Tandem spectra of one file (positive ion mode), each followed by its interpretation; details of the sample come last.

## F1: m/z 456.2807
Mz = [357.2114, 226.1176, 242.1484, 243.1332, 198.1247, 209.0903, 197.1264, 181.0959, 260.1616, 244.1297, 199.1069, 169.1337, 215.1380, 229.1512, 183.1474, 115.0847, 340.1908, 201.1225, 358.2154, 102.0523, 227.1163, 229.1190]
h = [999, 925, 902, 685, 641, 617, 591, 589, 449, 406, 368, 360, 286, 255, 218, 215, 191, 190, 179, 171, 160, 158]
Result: C21H38N5O6+; most likely C21H37N5O6 as [M+H]+. No structure assigned. tR 3.3 min.
Peak formulas, by exact mass: 169.1337 = C9H17N2O+; 181.0959 = C9H13N2O2+; 183.1474 = C10H19N2O+; 197.1264 = C10H17N2O2+; 198.1247 = C14H16N+; 199.1069 = C9H15N2O3+; 201.1225 = C9H17N2O3+; 209.0903 = C10H13N2O3+; 215.1380 = C10H19N2O3+; 226.1176 = C10H16N3O3+; 227.1163 = C14H15N2O+; 242.1484 = C11H20N3O3+; 243.1332 = C11H19N2O4+; 260.1616 = C16H22NO2+; 357.2114 = C16H29N4O5+
Possible structures for C21H37N5O6 [M+H]+ (probability): 15% CC(C)CC(NC(=O)C(CCC(N)=O)NC(=O)C1CCCN1C(=O)C(N)C(C)C)C(=O)O (in silico); 5% CCC(C)C(NC(=O)C(CCC(N)=O)NC(=O)C1CCCN1C(=O)C(N)C(C)C)C(=O)O (in silico); 80% other

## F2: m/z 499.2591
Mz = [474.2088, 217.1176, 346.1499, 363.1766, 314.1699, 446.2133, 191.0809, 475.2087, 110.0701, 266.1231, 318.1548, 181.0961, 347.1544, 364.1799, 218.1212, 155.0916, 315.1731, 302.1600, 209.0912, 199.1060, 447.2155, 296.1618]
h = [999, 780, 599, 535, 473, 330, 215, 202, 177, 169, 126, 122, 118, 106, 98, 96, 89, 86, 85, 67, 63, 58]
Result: No annotation. tR 3.3 min.

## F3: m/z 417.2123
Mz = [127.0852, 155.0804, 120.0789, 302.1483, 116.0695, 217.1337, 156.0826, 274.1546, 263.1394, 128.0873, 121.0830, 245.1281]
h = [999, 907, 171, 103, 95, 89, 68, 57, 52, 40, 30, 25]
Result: C21H29N4O5+; most likely C21H28N4O5 as [M+H]+. No structure assigned. Class: Polypeptides. tR 3.5 min.
Peak formulas, by exact mass: 116.0695 = C5H10NO2+; 120.0789 = C8H10N+; 127.0852 = C6H11N2O+; 155.0804 = C7H11N2O2+; 217.1337 = C13H17N2O+; 302.1483 = C16H20N3O3+
Possible structures for C21H28N4O5 [M+H]+ (probability): 21% NCC(=O)N1CCCC1C(=O)NC(Cc1ccccc1)C(=O)N1CCCC1C(=O)O (in silico); 79% other

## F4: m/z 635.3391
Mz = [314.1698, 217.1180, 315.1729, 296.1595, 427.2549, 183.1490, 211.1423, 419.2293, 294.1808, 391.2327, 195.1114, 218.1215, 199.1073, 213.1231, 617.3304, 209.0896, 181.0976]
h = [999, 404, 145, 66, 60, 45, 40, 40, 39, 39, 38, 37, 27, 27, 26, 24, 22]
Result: C30H47N6O9+; most likely C30H46N6O9 as [M+H]+. No structure assigned. Class: Polypeptides. tR 3.6 min.
Peak formulas, by exact mass: 183.1490 = C10H19N2O+; 296.1595 = C14H22N3O4+; 314.1698 = C14H24N3O5+
Possible structures for C30H46N6O9 [M+H]+ (probability): 13% CC(C)CC(NC(=O)C1CCCN1C(=O)C1CCC(=O)N1)C(=O)N1CCCC1C(=O)N1CCCC1C(=O)NC(C(=O)O)C(C)O (in silico); 3% CCC(C)C(NC(=O)C1CCCN1C(=O)C1CCC(=O)N1)C(=O)N1CCCC1C(=O)N1CCCC1C(=O)NC(C(=O)O)C(C)O (in silico); 84% other

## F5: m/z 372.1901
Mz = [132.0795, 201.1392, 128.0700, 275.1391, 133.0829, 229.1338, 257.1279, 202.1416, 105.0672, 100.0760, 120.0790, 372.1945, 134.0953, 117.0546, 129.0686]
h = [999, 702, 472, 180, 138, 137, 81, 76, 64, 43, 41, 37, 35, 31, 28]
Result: C20H26N3O4+; most likely C20H25N3O4 as [M+H]+. No structure assigned. Class: Carboxylic acids and derivatives. tR 3.7 min.
Peak formulas, by exact mass: 100.0760 = C5H10NO+; 120.0790 = C8H10N+; 128.0700 = C6H10NO2+; 132.0795 = C9H10N+; 229.1338 = C14H17N2O+; 257.1279 = C15H17N2O2+; 275.1391 = C15H19N2O3+

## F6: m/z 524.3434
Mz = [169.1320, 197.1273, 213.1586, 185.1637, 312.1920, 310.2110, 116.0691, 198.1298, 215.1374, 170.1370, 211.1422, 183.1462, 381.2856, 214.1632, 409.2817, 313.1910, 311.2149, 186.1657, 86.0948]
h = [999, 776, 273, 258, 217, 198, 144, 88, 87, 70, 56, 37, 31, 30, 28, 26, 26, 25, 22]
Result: C26H46N5O6+; most likely C26H45N5O6 as [M+H]+. No structure assigned. Class: Polypeptides. tR 3.9 min.
Peak formulas, by exact mass: 116.0691 = C5H10NO2+; 169.1320 = C9H17N2O+; 185.1637 = C10H21N2O+; 197.1273 = C10H17N2O2+; 211.1422 = C11H19N2O2+; 213.1586 = C11H21N2O2+; 215.1374 = C10H19N2O3+; 310.2110 = C16H28N3O3+; 312.1920 = C15H26N3O4+
Possible structures for C26H45N5O6 [M+H]+ (probability): 45% CC(C)CC(NC(=O)C(N)C(C)C)C(=O)N1CCCC1C(=O)NC(C(=O)N1CCCC1C(=O)O)C(C)C; 5% CCC(C)C(NC(=O)C(N)C(C)C)C(=O)N1CCCC1C(=O)NC(C(=O)N1CCCC1C(=O)O)C(C)C (in silico); 50% other

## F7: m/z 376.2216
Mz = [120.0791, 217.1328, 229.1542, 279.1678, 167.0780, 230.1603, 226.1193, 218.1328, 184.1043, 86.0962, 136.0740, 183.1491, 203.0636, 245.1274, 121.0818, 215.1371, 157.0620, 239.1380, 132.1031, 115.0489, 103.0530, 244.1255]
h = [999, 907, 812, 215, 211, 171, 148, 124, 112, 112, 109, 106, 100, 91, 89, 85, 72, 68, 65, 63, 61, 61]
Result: C20H30N3O4+; most likely C20H29N3O4 as [M+H]+. No structure assigned. tR 3.9 min.
Peak formulas, by exact mass: 86.0962 = C5H12N+; 103.0530 = C8H7+; 115.0489 = C4H7N2O2+; 120.0791 = C8H10N+; 136.0740 = C8H10NO+; 183.1491 = C10H19N2O+; 215.1371 = C10H19N2O3+; 217.1328 = C13H17N2O+; 226.1193 = C15H16NO+; 229.1542 = C11H21N2O3+; 239.1380 = C12H19N2O3+; 244.1255 = C10H18N3O4+; 245.1274 = C14H17N2O2+; 279.1678 = C15H23N2O3+

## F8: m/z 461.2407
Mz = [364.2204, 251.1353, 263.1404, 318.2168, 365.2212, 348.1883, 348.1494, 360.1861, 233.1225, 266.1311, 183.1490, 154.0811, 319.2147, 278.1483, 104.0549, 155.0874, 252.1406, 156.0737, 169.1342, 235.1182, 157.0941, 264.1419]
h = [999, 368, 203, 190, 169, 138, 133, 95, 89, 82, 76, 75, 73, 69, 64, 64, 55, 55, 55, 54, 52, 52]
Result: No annotation. tR 3.9 min.

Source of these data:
Source: Staphylococcus aureus
Acquired on: impact
Study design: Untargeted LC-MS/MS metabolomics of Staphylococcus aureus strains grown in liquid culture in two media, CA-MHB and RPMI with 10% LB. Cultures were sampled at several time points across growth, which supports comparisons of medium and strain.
Strain: LAC
Method: positive polarity, MS2
Time: 3.5 h
Medium: RPMI + 10% LB
Study: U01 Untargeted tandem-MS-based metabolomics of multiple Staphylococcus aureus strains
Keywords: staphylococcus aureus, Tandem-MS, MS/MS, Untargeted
